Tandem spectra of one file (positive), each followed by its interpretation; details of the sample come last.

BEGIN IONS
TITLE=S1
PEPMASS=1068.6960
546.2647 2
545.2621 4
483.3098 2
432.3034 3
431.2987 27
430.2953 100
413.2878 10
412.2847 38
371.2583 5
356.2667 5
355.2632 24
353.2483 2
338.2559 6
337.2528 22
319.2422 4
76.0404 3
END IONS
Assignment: Unassigned. Eluted at 829 s.

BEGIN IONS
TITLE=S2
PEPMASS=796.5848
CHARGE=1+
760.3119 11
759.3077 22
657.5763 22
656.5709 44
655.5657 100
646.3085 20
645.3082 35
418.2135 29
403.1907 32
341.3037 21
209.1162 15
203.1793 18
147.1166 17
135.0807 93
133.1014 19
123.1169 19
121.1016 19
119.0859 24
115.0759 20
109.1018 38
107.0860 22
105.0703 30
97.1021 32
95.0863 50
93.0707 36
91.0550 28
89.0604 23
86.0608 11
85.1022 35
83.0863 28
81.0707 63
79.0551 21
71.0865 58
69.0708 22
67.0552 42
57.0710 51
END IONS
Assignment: Level 3: PE 40:4 | C45H82NO8P | [M+H]+. Eluted at 828 s.
Annotated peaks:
  m/z 655.5657 C43H75O4+
  m/z 203.1793 C15H23+
  m/z 147.1166 C11H15+
  m/z 135.0807 C9H11O+
  m/z 133.1014 C10H13+
  m/z 123.1169 C9H15+
  m/z 121.1016 C9H13+
  m/z 119.0859 C9H11+
  m/z 115.0759 C6H11O2+
  m/z 109.1018 C8H13+
  m/z 107.0860 C8H11+
  m/z 105.0703 C8H9+
  m/z 97.1021 C7H13+
  m/z 95.0863 C7H11+
  m/z 93.0707 C7H9+
  m/z 91.0550 C7H7+
  m/z 86.0608 C4H8NO+
  m/z 85.1022 C6H13+
  m/z 83.0863 C6H11+
  m/z 81.0707 C6H9+
  m/z 79.0551 C6H7+
  m/z 71.0865 C5H11+
  m/z 69.0708 C5H9+
  m/z 67.0552 C5H7+
  m/z 57.0710 C4H9+

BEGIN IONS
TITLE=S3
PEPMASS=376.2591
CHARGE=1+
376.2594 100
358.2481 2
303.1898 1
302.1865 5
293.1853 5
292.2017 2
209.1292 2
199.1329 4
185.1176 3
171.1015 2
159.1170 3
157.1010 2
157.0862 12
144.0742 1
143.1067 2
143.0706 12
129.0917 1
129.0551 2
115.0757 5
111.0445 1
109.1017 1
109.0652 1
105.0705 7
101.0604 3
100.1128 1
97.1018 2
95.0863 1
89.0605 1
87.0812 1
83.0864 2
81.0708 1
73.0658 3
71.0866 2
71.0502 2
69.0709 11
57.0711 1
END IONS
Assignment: Best ion formula, uncertain: C21H34N3O3+. Eluted at 810 s.
Annotated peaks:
  m/z 376.2594 C21H34N3O3+ precursor
  m/z 358.2481 C21H32N3O2+ (loss of H2O)
  m/z 302.1865 C17H24N3O2+ (loss of C4H10O)
  m/z 293.1853 C16H25N2O3+ (loss of C5H9N)
  m/z 292.2017 C16H26N3O2+ (loss of C5H8O)
  m/z 209.1292 C11H17N2O2+
  m/z 199.1329 C11H19O3+
  m/z 185.1176 C10H17O3+
  m/z 171.1015 C9H15O3+
  m/z 159.1170 C12H15+
  m/z 157.1010 C12H13+
  m/z 157.0862 C8H13O3+
  m/z 143.1067 C8H15O2+
  m/z 129.0917 C7H13O2+
  m/z 129.0551 C6H9O3+
  m/z 115.0757 C6H11O2+
  m/z 111.0445 C6H7O2+
  m/z 109.1017 C8H13+
  m/z 109.0652 C7H9O+
  m/z 105.0705 C8H9+
  m/z 101.0604 C5H9O2+
  m/z 100.1128 C6H14N+
  m/z 97.1018 C7H13+
  m/z 95.0863 C7H11+
  m/z 87.0812 C5H11O+
  m/z 83.0864 C6H11+
  m/z 81.0708 C6H9+
  m/z 73.0658 C4H9O+
  m/z 71.0866 C5H11+
  m/z 71.0502 C4H7O+
  m/z 69.0709 C5H9+
  m/z 57.0711 C4H9+

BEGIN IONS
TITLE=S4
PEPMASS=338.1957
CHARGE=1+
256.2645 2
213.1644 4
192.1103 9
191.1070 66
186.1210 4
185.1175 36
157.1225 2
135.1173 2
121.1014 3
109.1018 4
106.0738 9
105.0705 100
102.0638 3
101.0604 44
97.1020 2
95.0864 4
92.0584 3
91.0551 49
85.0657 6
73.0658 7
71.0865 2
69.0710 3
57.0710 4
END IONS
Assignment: Ion C18H28NO5+, likely [M+NH4]+ of C18H24O5; structure open. Eluted at 827 s.
Annotated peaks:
  m/z 213.1644 C16H21+
  m/z 191.1070 C12H15O2+
  m/z 185.1175 C10H17O3+
  m/z 105.0705 C8H9+
  m/z 101.0604 C5H9O2+
  m/z 91.0551 C7H7+
  m/z 85.0657 C5H9O+
  m/z 73.0658 C4H9O+
  m/z 57.0710 C4H9+

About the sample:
Organism or sample type: Fusarium fujikuroi
Mass spectrometer: Q Exactive
Run details: treatment: conditioned medium of R. solanacearum ΔrmyA mutant (no ralsolamycin); material: culture extract; medium: high-nitrogen ICI medium (60 mM NH4NO3)
Dataset: Fusarium
